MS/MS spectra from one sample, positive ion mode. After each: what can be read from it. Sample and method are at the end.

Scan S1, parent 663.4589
#1 226.944 [5.09]
#2 383.142 [13.33] C22H24O4P+
#3 439.204 [44.68] C26H32O4P+
#4 440.206 [13.88]
#5 495.266 [100.00] C30H40O4P+
#6 496.271 [27.17]
#7 497.270 [5.31]
#8 551.327 [50.34] C34H48O4P+
#9 552.291 [6.41]
#10 552.333 [19.41]
#11 607.386 [17.92]
#12 608.383 [8.33]
#13 660.544 [4.84]
#14 661.536 [6.51]
Result: Level 3: C42H63O4P | [M+H]+ | Tris(2,4-di-tert-butylphenyl)phosphate or isomer | CC(C)(C)c1ccc(OP(=O)(Oc2ccc(C(C)(C)C)cc2C(C)(C)C)Oc2ccc(C(C)(C)C)cc2C(C)(C)C)c(C(C)(C)C)c1. Compound class: Organic phosphoric acids and derivatives. Observed at 589 s.

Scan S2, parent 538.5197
#1 200.931 [7.01]
#2 200.952 [15.39]
#3 252.268 [20.53] C17H34N+
#4 256.255 [4.11]
#5 264.187 [5.67]
#6 264.268 [100.00] C18H34N+
#7 265.271 [22.90]
#8 282.275 [9.12]
#9 283.276 [5.23]
#10 311.304 [5.73]
#11 536.595 [4.77]
Result: [M+H]+ of Cer 18:1;O2/16:0, C34H67NO3 (rule-based lipid annotation). Observed at 565 s.

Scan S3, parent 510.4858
#1 228.238 [4.31]
#2 252.269 [23.27] C17H34N+
#3 253.271 [6.04]
#4 256.261 [5.39] C16H34NO+
#5 264.268 [100.00] C18H34N+
#6 265.267 [19.76]
#7 282.278 [10.49] C18H36NO+
#8 283.267 [6.44]
#9 507.388 [5.04]
#10 508.579 [14.86]
Result: Fragments are those of a ceramide. Mass fits Cer 18:1;O2/14:0, C32H63NO3, as [M+H]+. Observed at 537 s.

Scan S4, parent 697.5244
#1 146.982 [33.06] C2H5NaO4P+
#2 184.073 [24.07]
#3 474.465 [5.28]
#4 514.458 [100.00]
#5 515.460 [36.55]
#6 516.469 [7.03]
#7 638.452 [50.83] C34H66NNaO6P+
#8 639.450 [16.93] C33H65N2NaO6P+
#9 640.460 [4.08] C34H68NNaO6P+
#10 697.530 [17.11] C37H75N2NaO6P+ precursor
Result: C37H75N2NaO6P+; most likely C37H75N2O6P as [M+Na]+. No structure assigned. Estimated probability 0.98. Observed at 477 s.

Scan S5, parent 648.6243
#1 252.264 [7.46]
#2 264.267 [100.00] C18H34N+
#3 265.270 [18.43]
#4 282.275 [19.54]
Result: [M+H]+ of Cer 18:1;O2/24:1, C42H81NO3 (rule-based lipid annotation). Double-bond positions are not determined. Observed at 688 s.

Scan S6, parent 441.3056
#1 120.079 [7.35] C8H10N+
#2 183.149 [12.08] C10H19N2O+
#3 185.163 [23.82] C10H21N2O+
#4 199.178 [10.52] C11H23N2O+
#5 211.146 [7.15]
#6 213.159 [8.85] C11H21N2O2+
#7 215.139 [46.66] C10H19N2O3+
#8 216.141 [4.65]
#9 229.153 [100.00] C11H21N2O3+
#10 230.158 [13.81]
#11 244.166 [5.55] C11H22N3O3+
#12 341.214 [4.79] C16H29N4O4+
#13 400.109 [17.07]
#14 418.122 [12.20]
Result: C22H41N4O5+; most likely C22H40N4O5 as [M+H]+. No structure assigned. Estimated probability 0.94. Observed at 226 s.

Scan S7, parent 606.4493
#1 104.107 [15.65] C5H14NO+
#2 184.073 [100.00]
#3 327.222 [11.98]
#4 606.450 [10.64] C32H65NO7P+ precursor
Result: Fragments are those of a lysophosphatidylcholine. Mass fits LPC 24:1, C32H64NO7P, as [M+H]+. Observed at 457 s.

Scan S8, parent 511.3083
#1 123.117 [25.78] C9H15+
#2 145.100 [24.58] C11H13+
#3 147.117 [41.65] C11H15+
#4 159.117 [25.49] C12H15+
#5 161.132 [21.78] C12H17+
#6 213.163 [25.85] C16H21+
#7 253.195 [37.50]
#8 271.203 [28.37]
#9 377.315 [26.86]
#10 395.333 [100.00] C25H47OS+
#11 413.339 [70.61] C28H45O2+
#12 414.342 [22.20]
#13 431.354 [34.28] C28H47O3+
#14 473.286 [33.08]
Result: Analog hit: a known compound | CC(CCCC(C)(O)COS(=O)(=O)O)C1CCC2C3C(O)CC4CC(O)CCC4(C)C3CC(O)C12C | [M+H-2H2O]+ | delta +14.0157 | +CH2. (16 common, 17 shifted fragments) That gives C28H47O6S+. Reads as one more CH2 (methylated form or homolog). The scaffold is a hypothesis. Observed at 309 s.

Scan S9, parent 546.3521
#1 104.105 [17.69] C5H14NO+
#2 146.982 [100.00]
#3 164.989 [5.28]
#4 184.074 [33.25]
#5 285.268 [6.57]
#6 341.303 [97.56] C21H41O3+
#7 342.269 [7.39]
#8 342.307 [20.62]
#9 485.271 [7.54]
#10 487.204 [7.86]
#11 487.279 [75.73] C23H45NaO7P+
#12 488.283 [16.74]
#13 489.272 [4.73]
#14 546.356 [20.87] C26H54NNaO7P+ precursor
Result: Level 3: C26H54NO7P | [M+Na]+ | LPC 18:0 or isomer. Class: lysophosphatidylcholine. Observed at 380 s.

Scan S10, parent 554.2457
#1 148.003 [4.98]
#2 184.073 [6.22]
#3 413.271 [3.55]
#4 484.248 [3.08]
#5 500.215 [4.48]
#6 502.259 [3.28]
#7 518.224 [6.38]
#8 519.223 [2.55] C27H32N6O3P+
#9 519.242 [2.74]
#10 520.273 [3.17]
#11 536.236 [18.10]
#12 537.240 [4.28]
#13 538.236 [2.22]
#14 554.247 [100.00] C27H34FN7O3P+ precursor
Result: C27H34FN7O3P+ fits the precursor and fragments; [M+H]+ of C27H33FN7O3P. Structure not assigned. Observed at 259 s.

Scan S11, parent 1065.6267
#1 399.324 [48.29]
#2 400.329 [13.73]
#3 417.334 [100.00]
#4 418.339 [29.59]
#5 419.338 [5.40]
#6 435.343 [6.99] C27H47O4+
#7 479.280 [25.15]
#8 480.283 [8.72]
#9 497.292 [40.36]
#10 498.295 [14.16]
#11 499.291 [4.15]
#12 515.303 [7.20]
#13 533.314 [6.09]
Result: Ion formula C54H97O16S2+; adduct and structure open. Estimated probability 1.00. Observed at 288 s.
Structure candidates for C27H48O8S [2M+H]+, most likely first: 5b-Cyprinol sulfate, CC(CCCC(CO)COS(=O)(=O)O)C1CCC2C3C(O)CC4CC(O)CCC4(C)C3CC(O)C12C (0.24); CC(CCCC(CO)COS(=O)(=O)O)C1CCC2C3C(O)CC4CC(O)CCC4(C)C3C(O)CC12C (0.07); CC(CCCC(C)(O)COS(=O)(=O)O)C1CCC2C3C(O)CC4CC(O)CCC4(C)C3CC(O)C12C (0.03); none of these (0.66)

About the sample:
Source given for the study: animalia
Instrument: maXis
Preparation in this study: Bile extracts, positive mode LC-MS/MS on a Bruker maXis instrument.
Method: positive mode LC-MS/MS, maXis
Material: bile
Dataset: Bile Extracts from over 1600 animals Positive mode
